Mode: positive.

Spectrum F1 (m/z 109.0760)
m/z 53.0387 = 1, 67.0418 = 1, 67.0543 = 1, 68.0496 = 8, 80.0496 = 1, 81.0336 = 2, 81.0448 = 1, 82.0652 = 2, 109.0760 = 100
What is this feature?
Ion formula C6H9N2+; adduct and structure open. Possibly formed in the source. Collision energy 30.
Fragment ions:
m/z 53.0387 C4H5+ (C2H4N2 lost)
m/z 67.0543 C5H7+ (CH2N2 lost)
m/z 68.0496 C4H6N+ (C2H3N lost)
m/z 80.0496 C5H6N+ (CH3N lost)
m/z 81.0448 C4H5N2+ (C2H4 lost)
m/z 82.0652 C5H8N+ (HCN lost)
m/z 109.0760 C6H9N2+ (precursor)
